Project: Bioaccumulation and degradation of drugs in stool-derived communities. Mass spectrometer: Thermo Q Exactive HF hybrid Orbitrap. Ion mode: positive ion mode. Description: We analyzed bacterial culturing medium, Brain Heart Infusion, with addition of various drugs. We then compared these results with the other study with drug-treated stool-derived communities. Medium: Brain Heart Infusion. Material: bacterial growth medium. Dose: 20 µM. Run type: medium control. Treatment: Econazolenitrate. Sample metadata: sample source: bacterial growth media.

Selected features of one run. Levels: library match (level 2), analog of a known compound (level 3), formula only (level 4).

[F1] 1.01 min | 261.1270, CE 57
69.0704  52 <C5H9+> | 84.0448  54 <C4H6NO+> | 85.0402  60 <C3H5N2O+> | 97.0653  46 <C6H9O+> | 101.0711  49 <C4H9N2O+> | 113.1076  47 <C6H13N2+> | 141.1021  91 <C7H13N2O+> | 169.1334  106 <C9H17N2O+> | 197.1286  999 <C10H17N2O2+> | 261.1260  191 <C11H21N2O3S+ (precursor)>
-> Ion C11H21N2O3S+, likely [M+H]+ of C11H20N2O3S; structure open. Likely class: Carboxylic acids and derivatives.

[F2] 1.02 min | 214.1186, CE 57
53.0392  303 <C4H5+> | 72.9377  166 | 77.0391  144 <C6H5+> | 95.0496  999 <C6H7O+> | 105.0451  386 <C6H5N2+> | 113.9640  126 | 127.0868  216 <C6H11N2O+> | 141.0006  785 | 158.0272  687 | 197.0923  240 <C9H13N2O3+>
-> Ion C9H16N3O3+, likely [M+H]+ of C9H15N3O3; structure open. Likely class: Carboxylic acids and derivatives.
Structure candidates for C9H15N3O3 [M+H]+, most likely first: 0.14 2-[(2S,5S)-3,6-dioxo-5-propan-2-ylpiperazin-2-yl]acetamide, CC(C)C1NC(=O)C(CC(N)=O)NC1=O (in silico); 0.03 N-[1-(2,5-dioxoimidazolidin-4-yl)-2-methylpropyl]acetamide, CC(=O)NC(C(C)C)C1NC(=O)NC1=O; 0.83 not listed

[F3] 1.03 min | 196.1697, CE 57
55.0548  56 <C4H7+> | 56.0501  12 <C3H6N+> | 67.0548  48 <C5H7+> | 69.0704  31 <C5H9+> | 79.0547  26 <C6H7+> | 81.0704  49 <C6H9+> | 84.0448  35 <C4H6NO+> | 91.0546  15 <C7H7+> | 95.0860  40 <C7H11+> | 196.1697  999 <C12H22NO+ (precursor)>
-> Ion C12H22NO+, likely [M+H]+ of C12H21NO; structure open.
Structure candidates for C12H21NO [M+H]+, most likely first: 0.17 5-[(E)-oct-1-enyl]pyrrolidin-2-one, CCCCCCC=CC1CCC(=O)N1; 0.83 not listed

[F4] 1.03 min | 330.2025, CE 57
69.0705  154 <C5H9+> | 72.0449  150 <C3H6NO+> | 72.0813  222 <C4H10N+> | 86.0969  340 <C5H12N+> | 128.1072  999 <C7H14NO+> | 185.1287  120 <C9H17N2O2+> | 195.1129  267 <C10H15N2O2+> | 213.1237  320 <C10H17N2O3+> | 217.1185  172 <C9H17N2O4+> | 330.2027  178 <C15H28N3O5+ (precursor)>
-> Ion C15H28N3O5+, likely [M+H]+ of C15H27N3O5; structure open.

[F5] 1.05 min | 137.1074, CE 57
57.0705  259 <C4H9+> | 80.0501  27 <C5H6N+> | 81.0452  516 <C4H5N2+> | 82.0656  28 <C5H8N+> | 109.0764  315 <C6H9N2+> | 121.0763  51 <C7H9N2+> | 122.0841  147 <C7H10N2+•> | 137.1075  999 <C8H13N2+ (precursor)>
-> Composition C8H13N2+; not identified further.

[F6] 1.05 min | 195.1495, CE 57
71.0861  48 <C5H11+> | 79.0418  27 <C5H5N+•> | 89.0598  30 | 95.0608  109 <C5H7N2+> | 107.0607  67 <C6H7N2+> | 125.0712  255 <C6H9N2O+> | 139.0871  32 <C7H11N2O+> | 149.1075  50 <C9H13N2+> | 165.1382  30 <C10H17N2+> | 195.1490  999 <C11H19N2O+ (precursor)>
-> Composition C11H19N2O+; not identified further.

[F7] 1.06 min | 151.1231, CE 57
70.0657  10 <C4H8N+> | 81.0451  9 <C4H5N2+> | 95.0608  51 <C5H7N2+> | 96.0685  11 | 109.0764  78 <C6H9N2+> | 110.0842  50 | 123.0919  29 <C7H11N2+> | 135.0917  11 <C8H11N2+> | 136.0999  33 <C8H12N2+•> | 151.1231  999 <C9H15N2+ (precursor)>
-> Composition C9H15N2+; not identified further.

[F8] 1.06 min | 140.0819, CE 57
57.9354  61 | 67.0547  33 <C5H7+> | 69.0703  27 <C5H9+> | 70.0657  653 <C4H8N+> | 94.0654  83 | 110.0604  50 | 112.0872  159 <C5H10N3+> | 116.9723  83 | 122.0602  221 | 140.0819  999 <C6H10N3O+ (precursor)>
-> Ion C6H10N3O+, likely [M+H]+ of C6H9N3O; structure open.
Structure candidates for C6H9N3O [M+H]+, most likely first: 0.25 2-amino-5-ethylidene-1-methylimidazol-4-one, CC=C1C(=O)NC(=N)N1C; 0.75 not listed

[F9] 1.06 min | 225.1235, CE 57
56.0501  96 <C3H6N+> | 69.0704  100 <C5H9+> | 84.0449  914 <C4H6NO+> | 86.0969  999 <C5H12N+> | 129.0661  174 <C5H9N2O2+> | 141.0660  32 | 169.1339  33 | 197.1287  624 <C10H17N2O2+> | 225.1236  261 <C11H17N2O3+ (precursor)>
-> Composition C11H17N2O3+; not identified further.

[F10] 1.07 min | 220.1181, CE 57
70.0293  122 <C3H4NO+> | 72.0450  111 <C3H6NO+> | 85.0654  95 <C5H9O+> | 90.0554  999 <C3H8NO2+> | 98.0241  111 <C4H4NO2+> | 116.0345  145 <C4H6NO3+ (piece *C(=O)NCCC(=O)O)> | 124.0758  148 <C7H10NO+> | 184.0971  224 <C9H14NO3+> | 202.1074  386 <C9H16NO4+> | 220.1186  713 <C9H18NO5+ (precursor)>
-> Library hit: pantothenic acid; C9H17NO5; [M+H]+; CC(C)(CO)C(O)C(=O)NCCC(=O)O.

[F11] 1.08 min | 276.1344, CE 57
56.0500  47 <C3H6N+> | 84.0449  387 <C4H6NO+> | 91.0547  170 <C7H7+> | 93.0703  31 | 103.0546  235 <C8H7+> | 120.0810  999 <C8H10N+> | 186.0915  80 <C12H12NO+> | 231.1129  316 <C13H15N2O2+> | 259.1078  818 <C14H15N2O3+> | 276.1348  38 <C14H18N3O3+ (precursor)>
-> Composition C14H18N3O3+; not identified further. Likely class: Carboxylic acids and derivatives.
Structure candidates for C14H17N3O3 [M+H]+, most likely first: 0.30 Cyclo(S-Phe-S-Gln), NC(=O)CCC1NC(=O)C(Cc2ccccc2)NC1=O; 0.70 not listed

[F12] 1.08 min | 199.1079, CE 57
80.0500  138 <C5H6N+> | 109.0764  148 <C6H9N2+> | 121.0762  457 <C7H9N2+> | 125.0712  140 <C6H9N2O+> | 133.0761  189 <C8H9N2+> | 135.0917  316 <C8H11N2+> | 163.0867  716 <C9H11N2O+> | 181.0761  134 | 181.0969  553 <C9H13N2O2+> | 199.1076  999 <C9H15N2O3+ (precursor)>
-> Ion C9H15N2O3+, likely [M+H]+ of C9H14N2O3; structure open. Likely class: Diazines.
Structure candidates for C9H14N2O3 [M+H]+, most likely first: 0.16 4-(6-methylpyrazin-2-yl)butane-1,2,3-triol, Cc1cncc(CC(O)C(O)CO)n1; 0.13 2-Methyl-3-(2',3',4'-trihydroxybutyl)pyrazine, Cc1nccnc1CC(O)C(O)CO; 0.71 not listed

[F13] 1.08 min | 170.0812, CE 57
79.0547  67 <C6H7+> | 80.0500  34 <C5H6N+> | 81.0577  36 | 95.0495  58 <C6H7O+> | 106.0654  58 <C7H8N+> | 124.0759  61 <C7H10NO+> | 134.0602  608 <C8H8NO+> | 152.0707  999 <C8H10NO2+> | 170.0812  244 <C8H12NO3+ (precursor)>
-> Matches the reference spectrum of pyridoxine. Formula C8H11NO3, ion [M+H]+, structure Cc1ncc(CO)c(CO)c1O.

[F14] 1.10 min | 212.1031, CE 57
70.0657  539 <C4H8N+> | 98.0605  37 | 125.0712  705 <C6H9N2O+> | 153.0658  115 <C7H9N2O2+> | 195.0766  999 <C9H11N2O3+>
-> Ion C9H14N3O3+, likely [M+H]+ of C9H13N3O3; structure open. Likely class: Carboxylic acids and derivatives.
Structure candidates for C9H13N3O3 [M+H]+, most likely first: 0.12 NC(=O)CC1NC(=O)C2CCCN2C1=O (in silico); 0.88 not listed

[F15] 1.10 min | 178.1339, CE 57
56.0499  8 <C3H6N+> | 67.0547  6 <C5H7+> | 70.0657  15 <C4H8N+> | 88.0218  9 | 108.0811  21 <C7H10N+> | 135.0917  22 <C8H11N2+> | 137.1075  11 <C8H13N2+> | 161.1078  8 <C10H13N2+> | 176.1186  9 | 178.1340  999 <C10H16N3+ (precursor)>
-> Composition C10H16N3+; not identified further.

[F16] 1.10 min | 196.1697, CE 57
55.0548  59 <C4H7+> | 67.0548  63 <C5H7+> | 69.0706  21 <C5H9+> | 70.0657  15 <C4H8N+> | 79.0549  22 <C6H7+> | 81.0704  49 <C6H9+> | 84.0448  36 <C4H6NO+> | 95.0859  45 <C7H11+> | 126.0751  20 | 196.1698  999 <C12H22NO+ (precursor)>
-> Ion C12H22NO+, likely [M+H]+ of C12H21NO; structure open.
Structure candidates for C12H21NO [M+H]+, most likely first: 0.16 5-[(E)-oct-1-enyl]pyrrolidin-2-one, CCCCCCC=CC1CCC(=O)N1; 0.84 not listed

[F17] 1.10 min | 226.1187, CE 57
56.0500  45 <C3H6N+> | 70.0657  894 <C4H8N+> | 84.0449  395 <C4H6NO+> | 86.0969  77 <C5H12N+> | 87.1002  55 | 125.0711  80 <C6H9N2O+> | 181.0973  315 <C9H13N2O2+> | 198.1320  89 | 209.0922  999 <C10H13N2O3+> | 226.1218  91 <C10H16N3O3+ (precursor)>
-> Ion C10H16N3O3+, likely [M+H]+ of C10H15N3O3; structure open. Likely class: Carboxylic acids and derivatives.
Structure candidates for C10H15N3O3 [M+H]+, most likely first: 0.20 NC(=O)CCC1NC(=O)C2CCCN2C1=O (in silico); 0.04 NC(=O)C1CCC(=O)N2CCCC2C(=O)N1; 0.03 NC(=O)C1CCCN1C(=O)C1CCC(=O)N1; 0.73 not listed

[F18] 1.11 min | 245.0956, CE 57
70.0657  309 <C4H8N+> | 84.0449  43 <C4H6NO+> | 125.0712  205 <C6H9N2O+> | 128.1072  35 | 142.1227  41 <C8H16NO+> | 153.1024  33 | 181.0973  999 <C9H13N2O2+> | 245.0958  98 <C10H17N2O3S+ (precursor)>
-> Composition C10H17N2O3S+; not identified further.

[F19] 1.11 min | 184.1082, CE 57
69.0453  154 <C3H5N2+> | 70.0657  671 <C4H8N+> | 71.0497  51 | 109.0765  57 <C6H9N2+> | 110.0799  91 | 113.9639  50 | 116.0578  50 | 138.1026  175 <C7H12N3+> | 166.0978  999 <C8H12N3O+> | 184.1092  154 <C8H14N3O2+ (precursor)>
-> Composition C8H14N3O2+; not identified further.

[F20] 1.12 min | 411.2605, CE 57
56.0501  341 <C3H6N+> | 70.0656  999 <C4H8N+> | 98.0968  80 <C6H12N+> | 112.1124  86 <C7H14N+> | 153.1023  280 <C8H13N2O+> | 169.1335  140 <C9H17N2O+> | 197.1285  225 <C10H17N2O2+> | 215.1390  921 <C10H19N2O3+> | 298.1760  322 | 411.2603  240 <C20H35N4O5+ (precursor)>
-> Ion C20H35N4O5+, likely [M+H]+ of C20H34N4O5; structure open. Likely class: Polypeptides.

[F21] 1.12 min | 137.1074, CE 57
68.0501  21 <C4H6N+> | 80.0500  19 <C5H6N+> | 81.0454  38 <C4H5N2+> | 81.0577  13 | 82.0652  16 <C5H8N+> | 95.0608  51 <C5H7N2+> | 96.0686  30 | 109.0764  287 <C6H9N2+> | 122.0841  54 <C7H10N2+•> | 137.1075  999 <C8H13N2+ (precursor)>
-> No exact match. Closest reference: 1-Ethyl-3-methylimidazolium, CCn1cc[n+](C)c1 ([M]+ 111.0917), shifted by +26.0157 (+C2H2). That gives C8H13N2+. Most simply C2H2 more (two carbons and a double bond), position undetermined. The scaffold is a hypothesis.

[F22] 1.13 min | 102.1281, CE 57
56.0501  63 | 57.0707  17 | 58.0656  73 <C3H8N+> | 60.0814  494 <C3H10N+> | 68.0139  17 | 72.0814  19 | 74.0970  62 <C4H12N+> | 102.1281  999 <C6H16N+ (precursor)>
-> Composition C6H16N+; not identified further. Likely class: Organonitrogen compounds.

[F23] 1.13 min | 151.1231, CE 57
68.0500  9 <C4H6N+> | 70.0656  11 <C4H8N+> | 95.0608  61 <C5H7N2+> | 96.0686  14 | 97.0763  8 <C5H9N2+> | 109.0764  93 <C6H9N2+> | 110.0842  61 | 123.0918  12 <C7H11N2+> | 136.0996  13 <C8H12N2+•> | 151.1231  999 <C9H15N2+ (precursor)>
-> Composition C9H15N2+; not identified further.

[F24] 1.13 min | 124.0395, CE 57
53.0392  32 <C4H5+> | 66.0344  12 | 68.0499  8 <C4H6N+> | 78.0344  26 <C5H4N+> | 79.0424  7 | 80.0500  227 <C5H6N+> | 83.0609  135 | 96.0448  204 <C5H6NO+> | 107.0607  24 | 124.0396  999 <C6H6NO2+ (precursor)>
-> [M+H]+, C6H5NO2, O=C(O)c1cccnc1, nicotinic acid [level 2] Alternative with the same formula: Isonicotinic acid (O=C(O)c1ccncc1).

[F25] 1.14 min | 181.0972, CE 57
54.9476  14 | 70.0657  324 <C4H8N+> | 84.0449  58 <C4H6NO+> | 98.0605  17 <C5H8NO+> | 111.9686  19 | 121.0761  14 <C7H9N2+> | 125.0712  222 <C6H9N2O+> | 153.0482  19 | 153.1024  46 <C8H13N2O+> | 181.0972  999 <C9H13N2O2+ (precursor)>
-> Composition C9H13N2O2+; not identified further. Possibly formed in the source.

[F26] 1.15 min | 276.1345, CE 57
56.0501  53 <C3H6N+> | 84.0449  456 <C4H6NO+> | 91.0547  110 <C7H7+> | 93.0703  39 | 103.0546  252 <C8H7+> | 120.0811  999 <C8H10N+> | 186.0912  63 <C12H12NO+> | 231.1130  298 <C13H15N2O2+> | 259.1080  764 <C14H15N2O3+> | 276.1348  52 <C14H18N3O3+ (precursor)>
-> Composition C14H18N3O3+; not identified further. Likely class: Carboxylic acids and derivatives.
Structure candidates for C14H17N3O3 [M+H]+, most likely first: 0.30 Cyclo(S-Phe-S-Gln), NC(=O)CCC1NC(=O)C(Cc2ccccc2)NC1=O; 0.70 not listed

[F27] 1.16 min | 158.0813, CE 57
53.0392  219 <C4H5+> | 55.0185  171 <C3H3O+> | 56.0501  229 <C3H6N+> | 70.0657  370 <C4H8N+> | 95.0496  740 <C6H7O+> | 98.0605  999 <C5H8NO+> | 105.0451  279 | 116.0709  724 <C5H10NO2+> | 141.0006  218 | 158.0816  284 <C7H12NO3+ (precursor)>
-> Composition C7H12NO3+; not identified further.

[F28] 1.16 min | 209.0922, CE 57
56.0501  38 | 70.0657  999 <C4H8N+> | 84.0449  370 <C4H6NO+> | 125.0712  74 <C6H9N2O+> | 181.0973  412 <C9H13N2O2+> | 209.0923  370 <C10H13N2O3+ (precursor)>
-> Composition C10H13N2O3+; not identified further.

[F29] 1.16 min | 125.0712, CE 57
69.0453  100 <C3H5N2+> | 70.0657  594 <C4H8N+> | 80.0501  28 <C5H6N+> | 81.0531  35 | 83.0609  46 <C4H7N2+> | 84.0449  565 <C4H6NO+> | 97.0402  122 <C4H5N2O+> | 107.0609  47 <C6H7N2+> | 109.0763  33 | 125.0713  999 <C6H9N2O+ (precursor)>
-> Composition C6H9N2O+; not identified further.

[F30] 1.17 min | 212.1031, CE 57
70.0657  606 <C4H8N+> | 125.0712  779 <C6H9N2O+> | 153.0660  132 <C7H9N2O2+> | 195.0766  999 <C9H11N2O3+> | 212.1041  38 <C9H14N3O3+ (precursor)>
-> Ion C9H14N3O3+, likely [M+H]+ of C9H13N3O3; structure open. Likely class: Carboxylic acids and derivatives.
Structure candidates for C9H13N3O3 [M+H]+, most likely first: 0.12 NC(=O)CC1NC(=O)C2CCCN2C1=O (in silico); 0.88 not listed

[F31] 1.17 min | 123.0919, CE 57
68.0500  50 <C4H6N+> | 80.0500  87 <C5H6N+> | 95.0608  751 <C5H7N2+> | 96.0450  33 | 108.0686  45 | 123.0919  999 <C7H11N2+ (precursor)>
-> Composition C7H11N2+; not identified further.

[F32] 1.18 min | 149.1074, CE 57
53.0392  24 <C4H5+> | 65.0392  16 <C5H5+> | 66.0344  17 <C4H4N+> | 80.0500  80 <C5H6N+> | 107.0609  39 <C6H7N2+> | 121.0763  24 <C7H9N2+> | 125.0713  16 | 133.0759  15 <C8H9N2+> | 139.0865  41 | 149.1074  999 <C9H13N2+ (precursor)>
-> Composition C9H13N2+; not identified further.

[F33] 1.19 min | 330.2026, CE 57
69.0705  150 <C5H9+> | 72.0449  124 <C3H6NO+> | 72.0814  191 <C4H10N+> | 86.0969  342 <C5H12N+> | 128.1072  999 <C7H14NO+> | 175.1076  120 <C7H15N2O3+> | 195.1130  265 <C10H15N2O2+> | 213.1235  384 <C10H17N2O3+> | 217.1185  202 <C9H17N2O4+> | 330.2032  203 <C15H28N3O5+ (precursor)>
-> Ion C15H28N3O5+, likely [M+H]+ of C15H27N3O5; structure open. Likely class: Carboxylic acids and derivatives.

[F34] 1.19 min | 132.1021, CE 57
69.0704  65 <C5H9+> | 86.0969  999 <C5H12N+>
-> Composition C6H14NO2+; not identified further. Likely class: Carboxylic acids and derivatives.

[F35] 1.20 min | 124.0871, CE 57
53.0391  8 <C4H5+> | 66.0341  11 <C4H4N+> | 78.0344  9 <C5H4N+> | 80.0499  66 <C5H6N+> | 83.0609  176 <C4H7N2+> | 95.0608  18 <C5H7N2+> | 96.0447  68 | 96.0641  35 | 107.0607  28 <C6H7N2+> | 124.0871  999 <C6H10N3+ (precursor)>
-> Composition C6H10N3+; not identified further.

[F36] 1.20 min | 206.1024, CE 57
56.0500  212 <C3H6N+> | 82.0656  227 <C5H8N+> | 100.0760  999 <C5H10NO+> | 102.0553  217 <C4H8NO2+> | 142.0862  76 <C7H12NO2+> | 146.0812  361 <C6H12NO3+> | 160.0969  443 <C7H14NO3+> | 178.0610  105 | 188.0918  96 <C8H14NO4+> | 206.1021  203 <C8H16NO5+ (precursor)>
-> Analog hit: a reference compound | CC(=O)OC(C)C(NC(C)C(O)O)C(=O)O | [M+H]+ | delta -30.0106 | -CH2O. Ion C8H16NO5+, neutral C8H15NO5. The scaffold is a hypothesis.

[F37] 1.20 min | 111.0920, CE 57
70.0657  711 <C4H8N+> | 82.0531  80 | 82.0657  73 <C5H8N+> | 83.0608  137 <C4H7N2+> | 84.0812  95 <C5H10N+> | 94.0653  91 <C6H8N+> | 95.0607  76 <C5H7N2+> | 96.0686  567 | 109.0764  215 | 111.0920  999 <C6H11N2+ (precursor)>
-> Composition C6H11N2+; not identified further.

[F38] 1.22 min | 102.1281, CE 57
56.0501  123 | 58.0657  97 <C3H8N+> | 60.0814  250 <C3H10N+> | 72.0815  26 <C4H10N+> | 74.0603  21 | 74.0971  109 <C4H12N+> | 102.1281  999 <C6H16N+ (precursor)>
-> Composition C6H16N+; not identified further. Likely class: Organonitrogen compounds.
